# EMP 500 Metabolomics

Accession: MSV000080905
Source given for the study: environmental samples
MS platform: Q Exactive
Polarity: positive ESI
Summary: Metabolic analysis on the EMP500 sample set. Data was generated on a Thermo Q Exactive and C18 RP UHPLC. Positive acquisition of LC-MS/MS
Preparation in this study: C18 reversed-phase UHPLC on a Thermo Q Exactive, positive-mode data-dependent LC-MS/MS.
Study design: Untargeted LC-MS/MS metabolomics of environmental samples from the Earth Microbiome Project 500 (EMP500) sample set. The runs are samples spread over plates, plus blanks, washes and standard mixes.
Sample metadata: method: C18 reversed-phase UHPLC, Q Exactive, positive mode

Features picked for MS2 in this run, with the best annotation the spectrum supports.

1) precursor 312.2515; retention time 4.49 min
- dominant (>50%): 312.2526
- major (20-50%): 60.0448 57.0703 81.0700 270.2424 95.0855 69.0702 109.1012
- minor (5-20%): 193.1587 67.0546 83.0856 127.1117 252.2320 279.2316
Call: Composition C18H34NO3+; not identified further. Estimated probability 0.97.

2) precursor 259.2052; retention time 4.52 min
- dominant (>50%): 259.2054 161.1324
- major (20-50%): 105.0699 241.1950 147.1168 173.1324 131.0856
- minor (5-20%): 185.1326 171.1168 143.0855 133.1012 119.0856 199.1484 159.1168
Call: Composition C18H27O+; not identified further. Class: Fatty Acyls. Estimated probability 1.00.

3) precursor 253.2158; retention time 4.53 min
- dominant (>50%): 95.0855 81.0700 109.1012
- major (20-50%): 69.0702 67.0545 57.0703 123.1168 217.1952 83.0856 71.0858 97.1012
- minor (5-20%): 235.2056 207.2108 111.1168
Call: Composition C16H29O2+; not identified further. Class: Fatty Acyls. Estimated probability 1.00.

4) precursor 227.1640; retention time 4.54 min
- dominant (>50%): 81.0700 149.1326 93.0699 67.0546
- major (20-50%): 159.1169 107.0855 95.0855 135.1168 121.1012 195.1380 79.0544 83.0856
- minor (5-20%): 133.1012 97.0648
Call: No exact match. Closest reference: Dodecanedioic acid, O=C(O)CCCCCCCCCCC(=O)O ([M+H-H2O]+ 213.1485), shifted by +14.0157 (+CH2). Ion formula C13H23O3+. The scaffold is a hypothesis.

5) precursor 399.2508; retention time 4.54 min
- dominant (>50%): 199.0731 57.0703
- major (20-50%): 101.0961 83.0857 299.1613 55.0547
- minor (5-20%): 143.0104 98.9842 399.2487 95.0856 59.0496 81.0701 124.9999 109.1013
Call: [M+H]+ of C18H39O7P: Tri(butoxyethyl)phosphate, CCCCOCCOP(=O)(OCCOCCCC)OCCOCCCC. Class: Organic phosphoric acids and derivatives. Estimated probability 0.95.
Chance of each structure for C18H39O7P [M+H]+: Tri(butoxyethyl)phosphate, CCCCOCCOP(=O)(OCCOCCCC)OCCOCCCC 0.95; none of these 0.05

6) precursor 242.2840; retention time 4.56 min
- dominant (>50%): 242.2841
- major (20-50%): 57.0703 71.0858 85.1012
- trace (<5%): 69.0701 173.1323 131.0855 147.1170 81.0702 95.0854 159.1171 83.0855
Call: Composition C16H36N+; not identified further. Class: Organonitrogen compounds. Estimated probability 1.00.

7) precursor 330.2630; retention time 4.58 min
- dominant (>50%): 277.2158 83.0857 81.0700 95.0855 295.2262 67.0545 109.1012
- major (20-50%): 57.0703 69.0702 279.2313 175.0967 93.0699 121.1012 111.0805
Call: Likely formula C18H32O4 ([M+NH4]+, ion C18H36NO4+). Estimated probability 0.94.

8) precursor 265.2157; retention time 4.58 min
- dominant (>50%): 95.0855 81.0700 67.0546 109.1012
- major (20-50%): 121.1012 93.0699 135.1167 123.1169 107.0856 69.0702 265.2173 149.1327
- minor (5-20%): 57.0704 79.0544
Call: Composition C17H29O2+; not identified further. Class: Fatty Acyls. Estimated probability 1.00.

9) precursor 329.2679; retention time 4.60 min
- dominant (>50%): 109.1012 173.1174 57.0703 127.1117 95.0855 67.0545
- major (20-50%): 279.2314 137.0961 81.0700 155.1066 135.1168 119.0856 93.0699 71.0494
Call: Likely formula C19H36O4 ([M+H]+, ion C19H37O4+). Estimated probability 0.96.

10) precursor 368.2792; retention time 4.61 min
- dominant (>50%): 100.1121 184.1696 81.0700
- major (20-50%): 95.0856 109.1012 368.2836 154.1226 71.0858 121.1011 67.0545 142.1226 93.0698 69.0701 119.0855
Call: Composition C21H38NO4+; not identified further. Estimated probability 0.99.

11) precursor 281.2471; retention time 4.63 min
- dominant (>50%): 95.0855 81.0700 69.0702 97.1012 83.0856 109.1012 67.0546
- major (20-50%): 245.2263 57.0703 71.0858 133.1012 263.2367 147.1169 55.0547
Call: Composition C18H33O2+; not identified further. Class: Fatty Acyls. Estimated probability 1.00.

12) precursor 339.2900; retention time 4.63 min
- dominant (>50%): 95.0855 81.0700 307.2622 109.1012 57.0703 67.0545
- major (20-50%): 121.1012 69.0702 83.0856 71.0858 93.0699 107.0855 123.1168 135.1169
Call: Composition C21H39O3+; not identified further. Estimated probability 1.00.

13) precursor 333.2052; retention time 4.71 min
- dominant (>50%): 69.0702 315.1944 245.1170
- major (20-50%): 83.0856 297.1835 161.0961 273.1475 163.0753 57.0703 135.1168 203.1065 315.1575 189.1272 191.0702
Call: Composition C20H29O4+; not identified further. Estimated probability 1.00.

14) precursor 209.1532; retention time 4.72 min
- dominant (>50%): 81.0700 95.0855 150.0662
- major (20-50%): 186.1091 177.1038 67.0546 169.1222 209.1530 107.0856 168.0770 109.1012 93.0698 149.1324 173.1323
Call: Composition C13H21O2+; not identified further. Estimated probability 1.00.

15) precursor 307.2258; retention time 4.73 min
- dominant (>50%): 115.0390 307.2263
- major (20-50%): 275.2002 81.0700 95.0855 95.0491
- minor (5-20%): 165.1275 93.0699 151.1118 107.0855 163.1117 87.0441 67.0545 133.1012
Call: Composition C19H31O3+; not identified further. Estimated probability 1.00.

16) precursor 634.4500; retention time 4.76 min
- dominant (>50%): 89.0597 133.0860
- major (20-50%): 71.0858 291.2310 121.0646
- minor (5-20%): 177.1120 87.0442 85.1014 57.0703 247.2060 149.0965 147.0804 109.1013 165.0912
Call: Formula C33H60O10, ion [M+NH4]+. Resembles Nonoxynol-9 (CCCCCCCCCc1ccc(OCCOCCOCCOCCOCCOCCOCCOCCOCCO)cc1) but not peak for peak; possibly an isomer. (Benzenoids / Phenol ethers)

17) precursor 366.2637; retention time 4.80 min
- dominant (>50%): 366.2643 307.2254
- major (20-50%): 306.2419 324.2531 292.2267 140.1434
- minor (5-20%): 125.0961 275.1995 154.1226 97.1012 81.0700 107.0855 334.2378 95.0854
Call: Composition C21H36NO4+; not identified further. Estimated probability 0.99.

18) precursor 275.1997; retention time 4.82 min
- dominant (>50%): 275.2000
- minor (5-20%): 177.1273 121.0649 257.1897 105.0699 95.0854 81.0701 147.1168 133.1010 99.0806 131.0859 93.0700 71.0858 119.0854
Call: Composition C18H27O2+; not identified further. Class: Fatty Acyls. Estimated probability 1.00.

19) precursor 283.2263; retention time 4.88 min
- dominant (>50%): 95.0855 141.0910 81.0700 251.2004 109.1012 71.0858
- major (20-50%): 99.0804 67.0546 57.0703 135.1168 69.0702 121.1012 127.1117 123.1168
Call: Composition C17H31O3+; not identified further. Estimated probability 0.98.

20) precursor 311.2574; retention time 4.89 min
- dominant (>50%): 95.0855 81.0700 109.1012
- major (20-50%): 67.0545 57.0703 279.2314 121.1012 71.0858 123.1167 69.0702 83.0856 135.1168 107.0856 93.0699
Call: Composition C19H35O3+; not identified further. Class: Fatty Acyls. Estimated probability 1.00.

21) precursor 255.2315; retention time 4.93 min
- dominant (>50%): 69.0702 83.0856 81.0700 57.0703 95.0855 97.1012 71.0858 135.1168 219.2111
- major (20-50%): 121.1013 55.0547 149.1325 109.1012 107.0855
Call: Composition C16H31O2+; not identified further. Class: Fatty Acyls. Estimated probability 1.00.

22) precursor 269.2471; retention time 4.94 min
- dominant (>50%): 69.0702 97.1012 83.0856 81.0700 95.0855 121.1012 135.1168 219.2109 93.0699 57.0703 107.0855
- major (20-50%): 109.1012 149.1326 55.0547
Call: Composition C17H33O2+; not identified further. Class: Fatty Acyls. Estimated probability 1.00.
Chance of each structure for C17H34O3 [M+H-H2O]+: methyl 7-hydroxyhexadecanoate, CCCCCCCCCC(O)CCCCCC(=O)OC 0.07; methyl 10-hydroxyhexadecanoate, CCCCCCC(O)CCCCCCCCC(=O)OC 0.07; methyl 8-hydroxyhexadecanoate, CCCCCCCCC(O)CCCCCCC(=O)OC 0.06; methyl 6-hydroxyhexadecanoate, CCCCCCCCCCC(O)CCCCC(=O)OC 0.05; methyl 9-hydroxyhexadecanoate, CCCCCCCC(O)CCCCCCCC(=O)OC 0.03; none of these 0.72

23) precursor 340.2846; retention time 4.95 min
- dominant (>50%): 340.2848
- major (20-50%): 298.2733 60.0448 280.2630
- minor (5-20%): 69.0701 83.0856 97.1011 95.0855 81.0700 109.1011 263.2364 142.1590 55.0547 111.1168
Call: Likely formula C20H37NO3 ([M+H]+, ion C20H38NO3+). Class: Fatty Acyls. Estimated probability 0.80.

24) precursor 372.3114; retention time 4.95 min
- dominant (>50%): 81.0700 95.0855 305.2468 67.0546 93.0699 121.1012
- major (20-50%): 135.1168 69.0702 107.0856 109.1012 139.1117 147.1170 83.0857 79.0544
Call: Likely formula C21H38O4 ([M+NH4]+, ion C21H42NO4+). Estimated probability 0.79.

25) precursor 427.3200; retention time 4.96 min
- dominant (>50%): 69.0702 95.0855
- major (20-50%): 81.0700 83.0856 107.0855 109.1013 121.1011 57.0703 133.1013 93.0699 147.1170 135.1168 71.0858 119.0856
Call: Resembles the [M+H]+ spectrum of Ergosterol peroxide (CC(C)C(C)C=CC(C)C1CCC2C1(C)CCC1C23C=CC2(CC(O)CCC12C)OO3, m/z 429.3363); the precursor differs by -H2. Formula C28H42O3, [M+H]+. The formula is firmer than the structure.

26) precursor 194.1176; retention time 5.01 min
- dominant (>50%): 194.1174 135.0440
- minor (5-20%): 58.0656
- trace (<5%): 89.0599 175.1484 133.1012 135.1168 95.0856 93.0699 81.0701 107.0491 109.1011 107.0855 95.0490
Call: Composition C11H16NO2+; not identified further. Estimated probability 1.00.
Chance of each structure for C11H16NO2 [M]+: (4-carboxyphenyl)methyl-trimethylazanium, C[N+](C)(C)Cc1ccc(C(=O)O)cc1 0.30; none of these 0.70

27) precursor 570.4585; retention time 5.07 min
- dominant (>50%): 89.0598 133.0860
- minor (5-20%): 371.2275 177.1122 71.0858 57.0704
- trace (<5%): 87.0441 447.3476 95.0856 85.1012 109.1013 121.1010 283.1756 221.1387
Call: Likely formula C29H60O9 ([M+NH4]+, ion C29H64NO9+). Class: Organooxygen compounds. Estimated probability 0.95.
Chance of each structure for C29H60O9 [M+NH4]+: CCCCCCCCCCCC(C)OCCOCCOCCOCCOCCOCCOCCOCCO 0.26; CCCCCCCCCCCCCOCCOCCOCCOCCOCCOCCOCCOCCO 0.14; CCCCCCCCCCC(CC)OCCOCCOCCOCCOCCOCCOCCOCCO (in silico) 0.04; CCCCCCC(CCCCCC)OCCOCCOCCOCCOCCOCCOCCOCCO (in silico) 0.03; none of these 0.53

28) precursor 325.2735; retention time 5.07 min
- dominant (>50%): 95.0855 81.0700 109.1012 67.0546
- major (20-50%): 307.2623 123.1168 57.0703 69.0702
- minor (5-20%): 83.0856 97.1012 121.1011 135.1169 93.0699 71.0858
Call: Composition C20H37O3+; not identified further. Estimated probability 1.00.

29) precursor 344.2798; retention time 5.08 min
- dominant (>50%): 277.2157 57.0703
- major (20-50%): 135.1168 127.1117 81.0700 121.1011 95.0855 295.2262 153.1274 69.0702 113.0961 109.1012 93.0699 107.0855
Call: Composition C19H38NO4+; not identified further. Estimated probability 0.99.

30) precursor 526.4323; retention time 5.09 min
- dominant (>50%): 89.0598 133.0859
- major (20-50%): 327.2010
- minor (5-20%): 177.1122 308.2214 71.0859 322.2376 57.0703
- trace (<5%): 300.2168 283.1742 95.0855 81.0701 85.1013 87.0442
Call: Likely formula C27H56O8 ([M+NH4]+, ion C27H60NO8+). Class: Organooxygen compounds. Estimated probability 0.96.
Chance of each structure for C27H56O8 [M+NH4]+: CCCCCCCCCCCCCOCCOCCOCCOCCOCCOCCOCCO 0.19; CCCCCCCCCCCC(C)OCCOCCOCCOCCOCCOCCOCCO (in silico) 0.10; none of these 0.71
